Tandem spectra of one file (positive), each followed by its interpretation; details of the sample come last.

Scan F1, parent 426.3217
Mz 182.154, intensity 999, assignment C11H20NO+
Mz 200.165, intensity 443, assignment C11H22NO2+
Mz 408.312, intensity 213, assignment C24H42NO4+ (loss of H2O)
Mz 210.185, intensity 158, assignment C13H24NO+
Mz 226.180, intensity 148, assignment C13H24NO2+
Mz 196.170, intensity 148, assignment C12H22NO+
Mz 168.138, intensity 118, assignment C10H18NO+
Mz 390.301, intensity 108, assignment C24H40NO3+ (loss of 2 H2O)
Mz 81.070, intensity 87, assignment C6H9+
Mz 95.086, intensity 80, assignment C7H11+
Mz 107.086, intensity 78, assignment C8H11+
Mz 214.180, intensity 64, assignment C12H24NO2+
Mz 180.175, intensity 59, assignment C12H22N+
Mz 121.101, intensity 59, assignment C9H13+
Mz 163.075, intensity 57, assignment C10H11O2+
Mz 93.070, intensity 53, assignment C7H9+
Mz 186.149, intensity 49, assignment C10H20NO2+
Mz 228.196, intensity 45, assignment C13H26NO2+
Mz 109.065, intensity 41, assignment C7H9O+
Mz 147.117, intensity 41, assignment C11H15+
Mz 135.117, intensity 38
Mz 109.101, intensity 38
Mz 85.065, intensity 37
Mz 123.117, intensity 37
Mz 153.091, intensity 35
Mz 97.065, intensity 34
Mz 105.070, intensity 31
What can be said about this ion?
Ion formula C24H44NO5+; adduct and structure open. Estimated probability 0.99. It comes off at 594 s.

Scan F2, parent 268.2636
Mz 268.264, intensity 999, assignment C17H34NO+ precursor
Mz 156.175, intensity 105, assignment C10H22N+
Mz 95.086, intensity 30, assignment C7H11+
Mz 109.101, intensity 21, assignment C8H13+
Mz 81.070, intensity 21, assignment C6H9+
Mz 84.081, intensity 20, assignment C5H10N+
Mz 211.206, intensity 17, assignment C14H27O+ (loss of C3H7N)
Mz 85.101, intensity 14, assignment C6H13+
Mz 83.086, intensity 11, assignment C6H11+
Mz 97.101, intensity 9, assignment C7H13+
Mz 123.117, intensity 9, assignment C9H15+
Mz 250.180, intensity 9
Mz 137.096, intensity 7, assignment C9H13O+
Mz 251.201, intensity 7
Mz 154.159, intensity 6, assignment C10H20N+
Mz 233.154, intensity 6
Mz 111.117, intensity 6, assignment C8H15+
Mz 155.167, intensity 6
Mz 121.101, intensity 6, assignment C9H13+
Which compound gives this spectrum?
Ion formula C17H34NO+; adduct and structure open. Estimated probability 1.00. It comes off at 577 s.

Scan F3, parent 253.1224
Mz 235.112, intensity 999, assignment C17H15O+ (loss of H2O)
Mz 175.075, intensity 857, assignment C11H11O2+ (loss of C6H6)
Mz 253.122, intensity 720, assignment C17H17O2+ precursor
Mz 207.081, intensity 111, assignment C15H11O+ (loss of C2H6O)
Mz 105.033, intensity 55, assignment C7H5O+
Mz 203.179, intensity 43
Mz 220.088, intensity 43
Mz 101.042, intensity 35
Mz 119.086, intensity 34
Mz 193.101, intensity 31
Mz 147.117, intensity 30
What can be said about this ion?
C17H17O2+; most likely C17H16O2 as [M+H]+. No structure assigned. Estimated probability 0.98. It comes off at 591 s.

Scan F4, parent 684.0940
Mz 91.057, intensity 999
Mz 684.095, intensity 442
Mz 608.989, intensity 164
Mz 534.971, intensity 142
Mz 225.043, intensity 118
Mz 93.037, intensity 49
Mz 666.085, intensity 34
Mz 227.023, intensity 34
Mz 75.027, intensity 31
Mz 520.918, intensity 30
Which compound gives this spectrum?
Not annotated. It comes off at 590 s.

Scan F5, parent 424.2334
Mz 163.075, intensity 999, assignment C10H11O2+
Mz 151.076, intensity 587, assignment C9H11O2+
Mz 169.086, intensity 573, assignment C9H13O3+
Mz 239.128, intensity 285, assignment C13H19O4+
Mz 125.060, intensity 228, assignment C7H9O2+
Mz 105.034, intensity 190, assignment C7H5O+
Mz 123.080, intensity 119, assignment C8H11O+
Mz 133.065, intensity 116, assignment C9H9O+
Mz 95.086, intensity 107, assignment C7H11+
Mz 117.091, intensity 81, assignment C6H13O2+
Mz 107.086, intensity 77, assignment C8H11+
Mz 105.070, intensity 76, assignment C8H9+
Mz 85.065, intensity 63, assignment C5H9O+
Mz 81.070, intensity 58, assignment C6H9+
Mz 119.085, intensity 57, assignment C9H11+
Mz 93.070, intensity 54, assignment C7H9+
Mz 167.107, intensity 52, assignment C10H15O2+
Mz 97.065, intensity 51, assignment C6H9O+
Mz 109.065, intensity 48, assignment C7H9O+
Mz 153.091, intensity 45, assignment C9H13O2+
Mz 95.049, intensity 44, assignment C6H7O+
Mz 109.101, intensity 39
Mz 101.060, intensity 39
Mz 113.060, intensity 38
Mz 131.085, intensity 36
Mz 149.096, intensity 36
Mz 121.101, intensity 35
Mz 89.060, intensity 33
What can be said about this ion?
C22H34NO7+; most likely C22H30O7 as [M+NH4]+. No structure assigned. Estimated probability 0.98. It comes off at 595 s.

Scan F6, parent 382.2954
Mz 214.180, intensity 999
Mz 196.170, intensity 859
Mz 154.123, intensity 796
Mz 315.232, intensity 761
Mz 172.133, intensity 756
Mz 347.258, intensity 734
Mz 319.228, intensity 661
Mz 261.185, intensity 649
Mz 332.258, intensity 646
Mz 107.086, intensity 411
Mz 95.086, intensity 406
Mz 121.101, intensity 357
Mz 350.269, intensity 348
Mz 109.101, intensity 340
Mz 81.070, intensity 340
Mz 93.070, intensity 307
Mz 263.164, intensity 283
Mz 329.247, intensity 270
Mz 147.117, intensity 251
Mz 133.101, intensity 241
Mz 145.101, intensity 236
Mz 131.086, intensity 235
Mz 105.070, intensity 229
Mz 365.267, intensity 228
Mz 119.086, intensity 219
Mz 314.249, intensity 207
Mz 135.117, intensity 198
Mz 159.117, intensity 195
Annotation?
No annotation. It comes off at 598 s.

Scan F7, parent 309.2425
Mz 309.242, intensity 999, assignment C19H33O3+ precursor
Mz 277.217, intensity 983, assignment C18H29O2+ (loss of CH4O)
Mz 107.086, intensity 516, assignment C8H11+
Mz 109.101, intensity 459, assignment C8H13+
Mz 95.086, intensity 445, assignment C7H11+
Mz 81.070, intensity 424, assignment C6H9+
Mz 121.101, intensity 384, assignment C9H13+
Mz 93.070, intensity 371, assignment C7H9+
Mz 165.128, intensity 358, assignment C11H17O+
Mz 119.086, intensity 357, assignment C9H11+
Mz 291.198, intensity 347
Mz 105.070, intensity 342, assignment C8H9+
Mz 239.082, intensity 340
Mz 85.065, intensity 335, assignment C5H9O+
Mz 147.044, intensity 312
Mz 223.087, intensity 305
Mz 125.096, intensity 300, assignment C8H13O+
Mz 147.117, intensity 279, assignment C11H15+
Mz 151.112, intensity 274, assignment C10H15O+
Mz 109.065, intensity 251, assignment C7H9O+
Mz 133.101, intensity 251, assignment C10H13+
Mz 97.065, intensity 248, assignment C6H9O+
Mz 95.049, intensity 245, assignment C6H7O+
Mz 267.077, intensity 236
Mz 123.081, intensity 232, assignment C8H11O+
Mz 273.185, intensity 227
Mz 131.086, intensity 223, assignment C10H11+
Mz 135.081, intensity 222, assignment C9H11O+
Identity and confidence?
Ion formula C19H33O3+; adduct and structure open. Class: Fatty Acyls. Estimated probability 1.00. It comes off at 582 s.

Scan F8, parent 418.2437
Mz 201.112, intensity 999, assignment C10H17O4+
Mz 129.055, intensity 521, assignment C6H9O3+
Mz 111.044, intensity 439, assignment C6H7O2+
Mz 147.065, intensity 330, assignment C6H11O4+
Mz 401.217, intensity 286, assignment C20H33O8+ (loss of NH3)
Mz 183.102, intensity 258, assignment C10H15O3+
Mz 325.030, intensity 241
Mz 101.060, intensity 202, assignment C5H9O2+
Mz 398.112, intensity 131
Mz 329.160, intensity 116, assignment C16H25O7+ (loss of C4H11NO)
Mz 255.159, intensity 63, assignment C14H23O4+
Mz 127.075, intensity 50, assignment C7H11O2+
Mz 83.049, intensity 47, assignment C5H7O+
Mz 86.036, intensity 47
Mz 151.112, intensity 44, assignment C10H15O+
Mz 107.086, intensity 42, assignment C8H11+
Mz 113.060, intensity 39
Mz 99.044, intensity 38
Mz 311.149, intensity 34
Mz 170.130, intensity 31
What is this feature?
Ion formula C20H36NO8+; adduct and structure open. Estimated probability 1.00. It comes off at 580 s.

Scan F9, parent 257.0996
Mz 240.097, intensity 999, assignment C16H16S+•
Mz 257.099, intensity 730, assignment C16H17OS+ precursor
Mz 225.073, intensity 135, assignment C15H13S+ (loss of CH4O)
Mz 105.034, intensity 107, assignment C7H5O+
Mz 211.058, intensity 65, assignment C14H11S+ (loss of C2H6O)
Mz 239.143, intensity 43
Which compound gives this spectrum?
C16H17OS+; most likely C16H16OS as [M+H]+. No structure assigned. Estimated probability 0.90. It comes off at 587 s.
Structure candidates for C16H16OS [M+H]+, most likely first: 3-ethyl-8-methyl-6H-benzo[c]thiochromene 5-oxide, CCc1ccc2c(c1)S(=O)Cc1cc(C)ccc1-2 4% | 2,9,9-trimethylthioxanthene 10-oxide, Cc1ccc2c(c1)C(C)(C)c1ccccc1S2=O 3% | CCc1ccc2c(c1)S(=O)c1cc(CC)ccc1-2 (in silico) 3% | not listed 90%

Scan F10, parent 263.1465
Mz 263.146, intensity 999, assignment C16H23OS+ precursor
Mz 189.073, intensity 312, assignment C12H13S+ (loss of C4H10O)
Mz 175.058, intensity 256, assignment C11H11S+ (loss of C5H12O)
Mz 203.089, intensity 197, assignment C13H15S+ (loss of C3H8O)
Mz 161.042, intensity 119, assignment C10H9S+
Mz 173.133, intensity 65, assignment C13H17+ (loss of C3H6OS)
Mz 189.164, intensity 56, assignment C14H21+ (loss of C2H2OS)
Mz 217.104, intensity 54, assignment C14H17S+ (loss of C2H6O)
Mz 187.148, intensity 45, assignment C14H19+ (loss of C2H4OS)
Mz 83.086, intensity 44, assignment C6H11+
Mz 133.101, intensity 43, assignment C10H13+
Mz 107.086, intensity 41, assignment C8H11+
Mz 95.086, intensity 41, assignment C7H11+
Mz 147.117, intensity 39, assignment C11H15+
Mz 163.058, intensity 37, assignment C10H11S+
Mz 177.073, intensity 36, assignment C11H13S+ (loss of C5H10O)
Mz 245.191, intensity 35
Mz 121.101, intensity 35, assignment C9H13+
Mz 119.086, intensity 35, assignment C9H11+
Mz 81.070, intensity 32, assignment C6H9+
Mz 109.065, intensity 30, assignment C7H9O+
Mz 145.101, intensity 29, assignment C11H13+
Mz 245.134, intensity 29
Mz 149.042, intensity 28, assignment C9H9S+
Mz 129.070, intensity 28, assignment C10H9+
Mz 105.070, intensity 26, assignment C8H9+
Mz 171.117, intensity 26, assignment C13H15+ (loss of C3H8OS)
Mz 231.174, intensity 24, assignment C16H23O+ (loss of S)
What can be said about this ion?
C16H23OS+; most likely C16H22OS as [M+H]+. No structure assigned. Estimated probability 0.79. It comes off at 585 s.
Structure candidates for C16H22OS [M+H]+, most likely first: CC1(C)CCCC2(C)c3ccccc3S(=O)CC12 (in silico) 11% | not listed 89%

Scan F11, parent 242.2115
Mz 95.086, intensity 999, assignment C7H11+
Mz 189.164, intensity 756, assignment C14H21+ (loss of 2 H2O + NH3)
Mz 97.101, intensity 660, assignment C7H13+
Mz 109.101, intensity 642, assignment C8H13+
Mz 81.070, intensity 578, assignment C6H9+
Mz 83.086, intensity 426, assignment C6H11+
Mz 207.174, intensity 377, assignment C14H23O+ (loss of H2O + NH3)
Mz 123.117, intensity 323, assignment C9H15+
Mz 133.101, intensity 323, assignment C10H13+
Mz 242.212, intensity 237, assignment C14H28NO2+ precursor
Mz 107.086, intensity 216, assignment C8H11+
Mz 147.117, intensity 199, assignment C11H15+ (loss of C3H13NO2)
Mz 121.101, intensity 184, assignment C9H13+
Mz 111.117, intensity 170, assignment C8H15+
Mz 125.096, intensity 168, assignment C8H13O+
Mz 119.086, intensity 163, assignment C9H11+
Mz 93.070, intensity 130, assignment C7H9+
Mz 151.112, intensity 127
Mz 165.164, intensity 114, assignment C12H21+ (loss of C2H7NO2)
Mz 137.096, intensity 101
Mz 225.185, intensity 93, assignment C14H25O2+ (loss of NH3)
Mz 161.133, intensity 89, assignment C12H17+ (loss of C2H11NO2)
Mz 79.054, intensity 87, assignment C6H7+
Mz 111.080, intensity 84, assignment C7H11O+
Mz 91.054, intensity 71, assignment C7H7+
Mz 105.070, intensity 70, assignment C8H9+
Mz 85.065, intensity 65, assignment C5H9O+
Mz 163.148, intensity 62, assignment C12H19+ (loss of C2H9NO2)
Which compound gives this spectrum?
Ion formula C14H28NO2+; adduct and structure open. Estimated probability 1.00. It comes off at 591 s.

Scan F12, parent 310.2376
Mz 292.227, intensity 999, assignment C18H30NO2+ (loss of H2O)
Mz 179.143, intensity 252, assignment C12H19O+
Mz 126.091, intensity 186, assignment C7H12NO+
Mz 275.201, intensity 184, assignment C18H27O2+ (loss of H2O + NH3)
Mz 98.097, intensity 149, assignment C6H12N+
Mz 95.086, intensity 145, assignment C7H11+
Mz 114.091, intensity 128, assignment C6H12NO+
Mz 293.211, intensity 92, assignment C18H29O3+ (loss of NH3)
Mz 264.232, intensity 89, assignment C17H30NO+ (loss of CH2O2)
Mz 131.086, intensity 85, assignment C10H11+
Mz 247.206, intensity 83, assignment C17H27O+ (loss of CH5NO2)
Mz 81.070, intensity 74, assignment C6H9+
Mz 96.081, intensity 69, assignment C6H10N+
Mz 109.101, intensity 61, assignment C8H13+
Mz 132.089, intensity 60
Mz 111.044, intensity 53, assignment C6H7O2+
Mz 161.132, intensity 51, assignment C12H17+
Mz 79.054, intensity 48, assignment C6H7+
Mz 229.195, intensity 48, assignment C17H25+ (loss of CH7NO3)
Mz 133.101, intensity 45, assignment C10H13+
Mz 93.070, intensity 44, assignment C7H9+
Mz 107.086, intensity 39
Mz 119.086, intensity 37
Mz 83.086, intensity 37
Mz 257.190, intensity 33
Mz 105.070, intensity 31
Annotation?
Ion formula C18H32NO3+; adduct and structure open. Estimated probability 1.00. It comes off at 588 s.

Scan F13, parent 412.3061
Mz 168.138, intensity 999, assignment C10H18NO+
Mz 186.149, intensity 489, assignment C10H20NO2+
Mz 89.060, intensity 326
Mz 182.154, intensity 288, assignment C11H20NO+
Mz 394.297, intensity 254, assignment C23H40NO4+ (loss of H2O)
Mz 133.086, intensity 183
Mz 196.170, intensity 155, assignment C12H22NO+
Mz 371.163, intensity 144
Mz 200.164, intensity 136, assignment C11H22NO2+
Mz 376.285, intensity 132, assignment C23H38NO3+ (loss of 2 H2O)
Mz 153.091, intensity 131, assignment C9H13O2+
Mz 226.180, intensity 131, assignment C13H24NO2+
Mz 107.085, intensity 128, assignment C8H11+
Mz 81.070, intensity 119, assignment C6H9+
Mz 85.065, intensity 107, assignment C5H9O+
Mz 93.070, intensity 94, assignment C7H9+
Mz 95.086, intensity 90, assignment C7H11+
Mz 135.081, intensity 83, assignment C9H11O+
Mz 214.180, intensity 80, assignment C12H24NO2+
Mz 121.101, intensity 76, assignment C9H13+
Mz 109.101, intensity 74, assignment C8H13+
Mz 154.123, intensity 68, assignment C9H16NO+
Mz 395.300, intensity 68
Mz 151.075, intensity 64, assignment C9H11O2+
Mz 149.060, intensity 63, assignment C9H9O2+
Mz 283.175, intensity 63
Mz 180.175, intensity 55, assignment C12H22N+
Mz 105.070, intensity 53, assignment C8H9+
Annotation?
C23H42NO5+; most likely C23H41NO5 as [M+H]+. No structure assigned. Estimated probability 0.95. It comes off at 581 s.

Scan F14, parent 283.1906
Mz 113.060, intensity 999, assignment C6H9O2+
Mz 135.117, intensity 752, assignment C10H15+
Mz 153.128, intensity 663, assignment C10H17O+
Mz 207.096, intensity 585
Mz 95.086, intensity 524, assignment C7H11+
Mz 107.086, intensity 414, assignment C8H11+
Mz 93.070, intensity 383, assignment C7H9+
Mz 81.070, intensity 380, assignment C6H9+
Mz 265.180, intensity 347, assignment C16H25O3+ (loss of H2O)
Mz 109.101, intensity 313, assignment C8H13+
Mz 97.065, intensity 309, assignment C6H9O+
Mz 85.065, intensity 276, assignment C5H9O+
Mz 121.101, intensity 260, assignment C9H13+
Mz 83.086, intensity 241, assignment C6H11+
Mz 147.117, intensity 205, assignment C11H15+
Mz 223.170, intensity 201, assignment C14H23O2+ (loss of C2H4O2)
Mz 265.123, intensity 192
Mz 171.138, intensity 180, assignment C10H19O2+
Mz 99.044, intensity 173, assignment C5H7O2+
Mz 111.081, intensity 156, assignment C7H11O+
Mz 95.049, intensity 150, assignment C6H7O+
Mz 205.158, intensity 150, assignment C14H21O+ (loss of C2H6O3)
Mz 105.070, intensity 150, assignment C8H9+
Mz 283.194, intensity 146, assignment C16H27O4+ precursor
Mz 145.101, intensity 145, assignment C11H13+
Mz 133.101, intensity 144, assignment C10H13+
Mz 119.086, intensity 140, assignment C9H11+
Mz 173.133, intensity 138, assignment C13H17+
Identity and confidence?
Ion formula C16H27O4+; adduct and structure open. Estimated probability 1.00. It comes off at 593 s.

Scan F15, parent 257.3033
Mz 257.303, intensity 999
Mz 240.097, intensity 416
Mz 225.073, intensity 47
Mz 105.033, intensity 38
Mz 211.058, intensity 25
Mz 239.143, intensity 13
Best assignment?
Not annotated. It comes off at 588 s.

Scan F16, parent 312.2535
Mz 168.139, intensity 999, assignment C10H18NO+
Mz 186.149, intensity 922, assignment C10H20NO2+
Mz 277.216, intensity 429, assignment C18H29O2+ (loss of H2O + NH3)
Mz 81.070, intensity 207, assignment C6H9+
Mz 95.086, intensity 162, assignment C7H11+
Mz 123.117, intensity 158, assignment C9H15+
Mz 294.243, intensity 155, assignment C18H32NO2+ (loss of H2O)
Mz 107.086, intensity 140, assignment C8H11+
Mz 109.101, intensity 140, assignment C8H13+
Mz 193.159, intensity 137, assignment C13H21O+
Mz 267.178, intensity 128
Mz 93.070, intensity 120, assignment C7H9+
Mz 170.118, intensity 110, assignment C9H16NO2+
Mz 259.206, intensity 109, assignment C18H27O+ (loss of 2 H2O + NH3)
Mz 112.076, intensity 108
Mz 133.101, intensity 97, assignment C10H13+
Mz 125.096, intensity 95, assignment C8H13O+
Mz 97.101, intensity 93, assignment C7H13+
Mz 151.112, intensity 93, assignment C10H15O+
Mz 121.101, intensity 93, assignment C9H13+
Mz 85.065, intensity 91, assignment C5H9O+
Mz 154.123, intensity 90, assignment C9H16NO+
Mz 137.096, intensity 87, assignment C9H13O+
Mz 119.086, intensity 87, assignment C9H11+
Mz 130.086, intensity 85
Mz 141.127, intensity 85, assignment C9H17O+
Mz 295.227, intensity 84, assignment C18H31O3+ (loss of NH3)
Mz 161.133, intensity 83, assignment C12H17+
Annotation?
Ion formula C18H34NO3+; adduct and structure open. Estimated probability 0.99. It comes off at 594 s.

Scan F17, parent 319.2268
Mz 261.185, intensity 999, assignment C17H25O2+ (loss of C3H6O)
Mz 319.223, intensity 225
Mz 233.154, intensity 216, assignment C15H21O2+ (loss of C5H10O)
Mz 301.217, intensity 196, assignment C20H29O2+ (loss of H2O)
Mz 107.085, intensity 150, assignment C8H11+
Mz 97.065, intensity 115, assignment C6H9O+
Mz 109.101, intensity 108, assignment C8H13+
Mz 121.101, intensity 105, assignment C9H13+
Mz 147.117, intensity 92, assignment C11H15+
Mz 95.085, intensity 92, assignment C7H11+
Mz 81.070, intensity 88, assignment C6H9+
Mz 135.117, intensity 71, assignment C10H15+
Mz 93.070, intensity 68, assignment C7H9+
Mz 119.086, intensity 66, assignment C9H11+
Mz 273.221, intensity 63, assignment C19H29O+ (loss of CH2O2)
Mz 133.101, intensity 60, assignment C10H13+
Mz 173.132, intensity 60, assignment C13H17+
Mz 283.206, intensity 54, assignment C20H27O+ (loss of 2 H2O)
Mz 159.117, intensity 50, assignment C12H15+
Mz 301.180, intensity 50
Mz 145.101, intensity 49, assignment C11H13+
Mz 85.065, intensity 49, assignment C5H9O+
Mz 125.096, intensity 49, assignment C8H13O+
Mz 113.060, intensity 49, assignment C6H9O2+
Mz 233.189, intensity 48
Mz 149.096, intensity 48, assignment C10H13O+
Mz 105.070, intensity 47, assignment C8H9+
Mz 109.065, intensity 47, assignment C7H9O+
Best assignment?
Ion formula C20H31O3+; adduct and structure open. Estimated probability 1.00. It comes off at 597 s.

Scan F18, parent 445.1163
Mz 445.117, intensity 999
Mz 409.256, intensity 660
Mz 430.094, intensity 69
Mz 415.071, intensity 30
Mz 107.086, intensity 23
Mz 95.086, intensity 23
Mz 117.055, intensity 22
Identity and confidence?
No confident match or formula. It comes off at 590 s.

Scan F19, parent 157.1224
Mz 97.101, intensity 999, assignment C7H13+ (loss of C2H4O2)
Mz 111.117, intensity 228, assignment C8H15+ (loss of CH2O2)
Mz 139.112, intensity 141, assignment C9H15O+ (loss of H2O)
Mz 97.065, intensity 123, assignment C6H9O+ (loss of C3H8O)
Mz 121.101, intensity 87, assignment C9H13+ (loss of 2 H2O)
Mz 157.122, intensity 62, assignment C9H17O2+ precursor
Mz 83.049, intensity 45, assignment C5H7O+ (loss of C4H10O)
Mz 93.070, intensity 40, assignment C7H9+ (loss of C2H8O2)
Mz 95.086, intensity 38
Mz 101.060, intensity 34
Mz 81.070, intensity 31
Which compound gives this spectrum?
C9H17O2+; most likely C9H16O2 as [M+H]+. No structure assigned. Class: Lactones. Estimated probability 0.98. It comes off at 588 s.
Structure candidates for C9H16O2 [M+H]+, most likely first: 3-Methyl-4-octanolide, CCCCC1OC(=O)CC1C 15% | 4,4-dimethyl-5-propan-2-yloxolan-2-one, CC(C)C1OC(=O)CC1(C)C 6% | 4-butyl-4-methyloxolan-2-one, CCCCC1(C)COC(=O)C1 5% | not listed 74%

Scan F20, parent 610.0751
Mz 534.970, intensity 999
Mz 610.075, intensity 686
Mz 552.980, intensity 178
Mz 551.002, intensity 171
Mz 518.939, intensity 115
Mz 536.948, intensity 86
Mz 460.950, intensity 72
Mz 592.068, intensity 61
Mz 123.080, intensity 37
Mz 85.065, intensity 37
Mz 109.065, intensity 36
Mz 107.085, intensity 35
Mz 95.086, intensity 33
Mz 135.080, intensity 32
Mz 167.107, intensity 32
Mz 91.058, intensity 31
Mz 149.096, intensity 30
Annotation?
No confident match or formula. It comes off at 589 s.

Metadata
Source given for the study: environmental samples
Mass spectrometer: Q Exactive
Study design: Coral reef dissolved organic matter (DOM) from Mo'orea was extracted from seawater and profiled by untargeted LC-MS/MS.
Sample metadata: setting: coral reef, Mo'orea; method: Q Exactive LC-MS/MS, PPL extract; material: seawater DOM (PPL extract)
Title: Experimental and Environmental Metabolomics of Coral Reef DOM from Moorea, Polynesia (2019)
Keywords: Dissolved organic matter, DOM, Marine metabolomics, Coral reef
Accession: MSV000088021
